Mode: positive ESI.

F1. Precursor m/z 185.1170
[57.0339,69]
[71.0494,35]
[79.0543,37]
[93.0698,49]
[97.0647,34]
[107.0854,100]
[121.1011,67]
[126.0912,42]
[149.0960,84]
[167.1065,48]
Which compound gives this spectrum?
Composition C10H17O3+; not identified further. Retention 2.5 min.
Peak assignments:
  m/z 167.1065 C10H15O2+ (loss of H2O)
  m/z 149.0960 C10H13O+ (loss of 2 H2O)
  m/z 121.1011 C9H13+ (loss of CH2O2 + H2O)
  m/z 107.0854 C8H11+ (loss of C2H6O3)
  m/z 97.0647 C6H9O+ (loss of C4H8O2)
  m/z 93.0698 C7H9+ (loss of C3H8O3)
  m/z 79.0543 C6H7+
  m/z 71.0494 C4H7O+
  m/z 57.0339 C3H5O+

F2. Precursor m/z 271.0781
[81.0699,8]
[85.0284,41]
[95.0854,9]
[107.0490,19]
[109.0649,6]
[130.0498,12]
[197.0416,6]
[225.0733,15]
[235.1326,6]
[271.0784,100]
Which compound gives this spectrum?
C10H16NaO7+; most likely C10H16O7 as [M+Na]+. No structure assigned. Retention 2.6 min.
Peak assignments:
  m/z 271.0784 C10H16NaO7+ (precursor)
  m/z 225.0733 C9H14NaO5+ (loss of CH2O2)
  m/z 197.0416 C7H10NaO5+ (loss of C3H6O2)
  m/z 109.0649 C7H9O+
  m/z 107.0490 C7H7O+
  m/z 95.0854 C7H11+
  m/z 85.0284 C4H5O2+
  m/z 81.0699 C6H9+
Candidates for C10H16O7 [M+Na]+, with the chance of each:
  CCOC(=O)CC(O)(CC(=O)OCC)C(=O)O: 0.26
  5-ethoxy-3-ethoxycarbonyl-3-hydroxy-5-oxopentanoic acid, CCOC(=O)CC(O)(CC(=O)O)C(=O)OCC: 0.12
  not listed: 0.62

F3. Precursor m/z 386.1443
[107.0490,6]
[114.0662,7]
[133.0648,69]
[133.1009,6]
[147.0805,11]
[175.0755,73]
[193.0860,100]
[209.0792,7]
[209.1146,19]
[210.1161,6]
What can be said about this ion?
C17H24NO9+; most likely C17H20O9 as [M+NH4]+. No structure assigned. Retention 2.4 min.
Peak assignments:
  m/z 193.0860 C11H13O3+
  m/z 175.0755 C11H11O2+
  m/z 147.0805 C10H11O+
  m/z 133.1009 C10H13+
  m/z 133.0648 C9H9O+
  m/z 107.0490 C7H7O+

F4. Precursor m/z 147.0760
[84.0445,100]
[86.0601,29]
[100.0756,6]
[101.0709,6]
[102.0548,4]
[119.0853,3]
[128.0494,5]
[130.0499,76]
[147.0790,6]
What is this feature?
Composition C5H11N2O3+; not identified further. Class: Carboxylic acids and derivatives. Retention 2.2 min.
Peak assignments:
  m/z 130.0499 C5H8NO3+ (loss of NH3)
  m/z 102.0548 C4H8NO2+ (loss of CH3NO)
  m/z 101.0709 C4H9N2O+ (loss of CH2O2)
  m/z 86.0601 C4H8NO+ (loss of CH3NO2)
  m/z 84.0445 C4H6NO+ (loss of CH5NO2)

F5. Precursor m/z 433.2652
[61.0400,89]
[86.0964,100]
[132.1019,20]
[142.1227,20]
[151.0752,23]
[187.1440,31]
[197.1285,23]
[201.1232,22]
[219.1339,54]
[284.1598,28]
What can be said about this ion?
C19H37N4O7+; most likely C19H36N4O7 as [M+H]+. No structure assigned. Class: Polypeptides. Retention 2.5 min.
Peak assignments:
  m/z 284.1598 C13H22N3O4+
  m/z 219.1339 C9H19N2O4+
  m/z 201.1232 C9H17N2O3+
  m/z 197.1285 C10H17N2O2+
  m/z 187.1440 C9H19N2O2+
  m/z 151.0752 C9H11O2+
  m/z 142.1227 C8H16NO+
  m/z 132.1019 C6H14NO2+
  m/z 86.0964 C5H12N+

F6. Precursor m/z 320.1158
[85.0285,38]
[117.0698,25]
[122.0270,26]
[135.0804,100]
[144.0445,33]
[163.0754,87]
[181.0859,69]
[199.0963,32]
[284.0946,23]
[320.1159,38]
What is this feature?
C13H22NO6S+; most likely C13H21NO6S as [M+H]+. No structure assigned. Retention 2.4 min.
Peak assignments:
  m/z 320.1159 C13H22NO6S+ (precursor)
  m/z 284.0946 C13H18NO4S+ (loss of 2 H2O)
  m/z 199.0963 C10H15O4+
  m/z 181.0859 C10H13O3+
  m/z 163.0754 C10H11O2+
  m/z 144.0445 C9H6NO+
  m/z 135.0804 C9H11O+
  m/z 122.0270 C3H8NO2S+
  m/z 117.0698 C9H9+
  m/z 85.0285 C4H5O2+

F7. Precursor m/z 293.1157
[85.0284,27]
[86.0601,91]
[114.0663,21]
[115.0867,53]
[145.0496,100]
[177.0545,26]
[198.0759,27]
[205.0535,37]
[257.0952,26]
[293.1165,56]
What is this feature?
The ion is best explained as C11H21N2O5S+. Retention 2.4 min.
Peak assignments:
  m/z 293.1165 C11H21N2O5S+ (precursor)
  m/z 257.0952 C11H17N2O3S+ (loss of 2 H2O)
  m/z 205.0535 C8H13O4S+ (loss of C3H8N2O)
  m/z 198.0759 C9H12NO4+ (loss of C2H9NOS)
  m/z 177.0545 C10H9O3+
  m/z 145.0496 C6H9O4+
  m/z 115.0867 C5H11N2O+
  m/z 86.0601 C4H8NO+
  m/z 85.0284 C4H5O2+

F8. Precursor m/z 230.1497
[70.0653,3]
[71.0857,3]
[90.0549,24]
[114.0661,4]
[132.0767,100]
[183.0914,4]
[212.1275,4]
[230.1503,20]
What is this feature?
C10H20N3O3+; most likely C10H19N3O3 as [M+H]+. No structure assigned. Retention 2.3 min.
Peak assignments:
  m/z 230.1503 C10H20N3O3+ (precursor)
  m/z 132.0767 C4H10N3O2+ (loss of C6H10O)
  m/z 90.0549 C3H8NO2+

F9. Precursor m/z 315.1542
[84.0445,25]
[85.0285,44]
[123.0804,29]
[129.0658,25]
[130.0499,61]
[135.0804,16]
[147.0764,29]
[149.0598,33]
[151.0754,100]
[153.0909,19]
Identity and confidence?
C14H23N2O6+; most likely C14H22N2O6 as [M+H]+. No structure assigned. Retention 2.2 min.
Peak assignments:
  m/z 153.0909 C9H13O2+
  m/z 151.0754 C9H11O2+
  m/z 149.0598 C9H9O2+
  m/z 147.0764 C5H11N2O3+
  m/z 135.0804 C9H11O+
  m/z 130.0499 C5H8NO3+
  m/z 129.0658 C5H9N2O2+
  m/z 123.0804 C8H11O+
  m/z 85.0285 C4H5O2+
  m/z 84.0445 C4H6NO+

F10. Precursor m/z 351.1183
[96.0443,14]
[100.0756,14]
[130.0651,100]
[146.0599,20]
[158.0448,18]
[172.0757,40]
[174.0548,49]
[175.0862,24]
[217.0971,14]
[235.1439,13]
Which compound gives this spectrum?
C16H19N2O7+; most likely C16H18N2O7 as [M+H]+. No structure assigned. Retention 2.2 min.
Peak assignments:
  m/z 235.1439 C13H19N2O2+
  m/z 217.0971 C12H13N2O2+
  m/z 175.0862 C10H11N2O+
  m/z 174.0548 C10H8NO2+
  m/z 172.0757 C11H10NO+
  m/z 158.0448 C6H8NO4+
  m/z 146.0599 C9H8NO+
  m/z 130.0651 C9H8N+
  m/z 100.0756 C5H10NO+
  m/z 96.0443 C5H6NO+

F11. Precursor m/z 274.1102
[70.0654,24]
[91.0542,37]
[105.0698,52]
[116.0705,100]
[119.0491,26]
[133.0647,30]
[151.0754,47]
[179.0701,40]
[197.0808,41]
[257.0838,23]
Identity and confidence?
Ion formula probably C12H20NO4S+. Retention 2.3 min.
Peak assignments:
  m/z 257.0838 C12H17O4S+ (loss of NH3)
  m/z 197.0808 C10H13O4+ (loss of C2H7NS)
  m/z 179.0701 C10H11O3+ (loss of C2H9NOS)
  m/z 151.0754 C9H11O2+
  m/z 133.0647 C9H9O+
  m/z 119.0491 C8H7O+
  m/z 116.0705 C5H10NO2+
  m/z 105.0698 C8H9+
  m/z 91.0542 C7H7+
  m/z 70.0654 C4H8N+

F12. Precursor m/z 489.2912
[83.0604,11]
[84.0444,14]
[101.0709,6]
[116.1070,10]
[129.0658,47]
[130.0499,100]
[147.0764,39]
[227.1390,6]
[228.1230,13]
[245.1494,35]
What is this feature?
Composition C22H41N4O8+; not identified further. Class: Carboxylic acids and derivatives. Retention 2.2 min.
Peak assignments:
  m/z 245.1494 C11H21N2O4+
  m/z 228.1230 C11H18NO4+
  m/z 227.1390 C11H19N2O3+
  m/z 147.0764 C5H11N2O3+
  m/z 130.0499 C5H8NO3+
  m/z 129.0658 C5H9N2O2+
  m/z 116.1070 C6H14NO+
  m/z 101.0709 C4H9N2O+
  m/z 84.0444 C4H6NO+
  m/z 83.0604 C4H7N2+
Candidates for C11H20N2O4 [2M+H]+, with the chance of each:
  hexanoylglutamine, CCCCCC(=O)NC(CCC(N)=O)C(=O)O: 0.30
  isocaproylglutamine, CC(C)CCC(=O)NC(CCC(N)=O)C(=O)O: 0.04
  not listed: 0.66

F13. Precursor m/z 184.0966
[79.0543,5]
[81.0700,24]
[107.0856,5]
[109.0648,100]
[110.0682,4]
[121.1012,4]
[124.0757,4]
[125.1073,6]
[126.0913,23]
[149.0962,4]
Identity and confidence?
C9H14NO3+; most likely C9H13NO3 as [M+H]+. No structure assigned. Class: Carboxylic acids and derivatives. Retention 2.3 min.
Peak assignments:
  m/z 126.0913 C7H12NO+ (loss of C2H2O2)
  m/z 124.0757 C7H10NO+ (loss of C2H4O2)
  m/z 109.0648 C7H9O+ (loss of C2H5NO2)
  m/z 107.0856 C8H11+ (loss of CH3NO3)
  m/z 81.0700 C6H9+
  m/z 79.0543 C6H7+

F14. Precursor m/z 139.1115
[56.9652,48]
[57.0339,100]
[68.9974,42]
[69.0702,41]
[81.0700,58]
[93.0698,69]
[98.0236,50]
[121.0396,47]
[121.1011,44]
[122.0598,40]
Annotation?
C9H15O+; most likely C9H14O as [M+H]+. No structure assigned. Retention 2.6 min.
Peak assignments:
  m/z 121.1011 C9H13+ (loss of H2O)
  m/z 93.0698 C7H9+ (loss of C2H6O)
  m/z 81.0700 C6H9+ (loss of C3H6O)
  m/z 69.0702 C5H9+ (loss of C4H6O)
  m/z 57.0339 C3H5O+ (loss of C6H10)

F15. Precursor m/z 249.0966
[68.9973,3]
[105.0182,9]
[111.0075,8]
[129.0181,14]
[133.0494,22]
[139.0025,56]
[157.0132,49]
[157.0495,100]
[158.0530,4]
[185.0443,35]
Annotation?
C10H17O7+; most likely C10H16O7 as [M+H]+. No structure assigned. Retention 2.6 min.
Peak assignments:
  m/z 185.0443 C8H9O5+ (loss of C2H8O2)
  m/z 157.0495 C7H9O4+ (loss of C3H8O3)
  m/z 133.0494 C5H9O4+
  m/z 129.0181 C5H5O4+
  m/z 111.0075 C5H3O3+
  m/z 105.0182 C3H5O4+
Candidates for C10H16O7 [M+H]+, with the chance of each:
  5-ethoxy-3-ethoxycarbonyl-3-hydroxy-5-oxopentanoic acid, CCOC(=O)CC(O)(CC(=O)O)C(=O)OCC: 0.30
  CCOC(=O)CC(O)(CC(=O)OCC)C(=O)O: 0.29
  2-ethoxy-2-(2-ethoxy-2-oxoethyl)butanedioic acid, CCOC(=O)CC(CC(=O)O)(OCC)C(=O)O: 0.05
  not listed: 0.36

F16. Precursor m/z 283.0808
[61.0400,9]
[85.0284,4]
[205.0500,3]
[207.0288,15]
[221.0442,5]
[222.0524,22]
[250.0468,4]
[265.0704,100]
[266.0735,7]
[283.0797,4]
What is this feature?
C13H15O7+; most likely C13H14O7 as [M+H]+. No structure assigned. Retention 2.4 min.
Peak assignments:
  m/z 283.0797 C13H15O7+ (precursor)
  m/z 265.0704 C13H13O6+ (loss of H2O)
  m/z 222.0524 C11H10O5+•
  m/z 221.0442 C11H9O5+ (loss of C2H6O2)
  m/z 207.0288 C10H7O5+ (loss of C3H8O2)
  m/z 85.0284 C4H5O2+
Candidates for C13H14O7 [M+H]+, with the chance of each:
  COc1cc(O)c2c(=O)c(CO)c(CO)oc2c1OC (in silico): 0.12
  COc1c(C)c(OC)c2c(c1C(=O)O)C(OC)OC2=O (in silico): 0.05
  not listed: 0.83

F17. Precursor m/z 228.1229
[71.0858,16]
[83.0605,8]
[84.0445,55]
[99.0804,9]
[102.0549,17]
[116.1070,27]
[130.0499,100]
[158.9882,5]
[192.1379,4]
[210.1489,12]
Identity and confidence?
Composition C11H18NO4+; not identified further. Retention 2.2 min.
Peak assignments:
  m/z 130.0499 C5H8NO3+ (loss of C6H10O)
  m/z 116.1070 C6H14NO+
  m/z 102.0549 C4H8NO2+
  m/z 99.0804 C6H11O+
  m/z 84.0445 C4H6NO+
  m/z 71.0858 C5H11+

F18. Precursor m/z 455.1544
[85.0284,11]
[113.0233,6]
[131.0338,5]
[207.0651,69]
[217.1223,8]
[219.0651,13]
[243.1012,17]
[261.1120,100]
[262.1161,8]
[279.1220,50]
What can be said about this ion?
Composition C21H27O11+; not identified further. Retention 2.5 min.
Peak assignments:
  m/z 279.1220 C15H19O5+
  m/z 261.1120 C15H17O4+
  m/z 243.1012 C15H15O3+
  m/z 219.0651 C12H11O4+
  m/z 217.1223 C14H17O2+
  m/z 207.0651 C11H11O4+
  m/z 131.0338 C5H7O4+
  m/z 113.0233 C5H5O3+
  m/z 85.0284 C4H5O2+

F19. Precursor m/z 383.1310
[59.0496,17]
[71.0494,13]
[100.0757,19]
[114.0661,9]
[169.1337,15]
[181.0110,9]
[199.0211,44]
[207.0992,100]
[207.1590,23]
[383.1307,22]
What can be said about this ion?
C16H24NaO9+; most likely C16H24O9 as [M+Na]+. No structure assigned. Retention 2.3 min.
Peak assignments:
  m/z 383.1307 C16H24NaO9+ (precursor)
  m/z 207.0992 C10H16NaO3+
  m/z 199.0211 C6H8NaO6+
  m/z 181.0110 C6H6NaO5+
  m/z 71.0494 C4H7O+
  m/z 59.0496 C3H7O+

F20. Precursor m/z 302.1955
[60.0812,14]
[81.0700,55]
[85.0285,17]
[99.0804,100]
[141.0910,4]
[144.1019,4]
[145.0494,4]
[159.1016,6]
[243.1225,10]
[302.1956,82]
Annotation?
C15H28NO5+; most likely C15H27NO5 as [M+H]+. No structure assigned. Retention 2.4 min.
Peak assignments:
  m/z 302.1956 C15H28NO5+ (precursor)
  m/z 243.1225 C12H19O5+ (loss of C3H9N)
  m/z 159.1016 C8H15O3+
  m/z 144.1019 C7H14NO2+
  m/z 99.0804 C6H11O+
  m/z 85.0285 C4H5O2+
  m/z 81.0700 C6H9+
  m/z 60.0812 C3H10N+
Candidates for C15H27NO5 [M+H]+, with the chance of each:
  CC1CCCC(CC(=O)OC(CC(=O)[O-])C[N+](C)(C)C)O1 (in silico): 0.12
  CCC1CCC(CC(=O)OC(CC(=O)[O-])C[N+](C)(C)C)O1 (in silico): 0.03
  not listed: 0.85

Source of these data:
Species: Homo sapiens
Acquired on: Q Exactive
Preparation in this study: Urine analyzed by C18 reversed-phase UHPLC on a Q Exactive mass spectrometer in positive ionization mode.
Material: urine
Method: C18 RP-UHPLC positive mode, Q Exactive
Clinical group: healthy
Study: SEED Grants - - Urine
Keywords: GNPS, Urine, SEED Grants, Metabolomics
Accession: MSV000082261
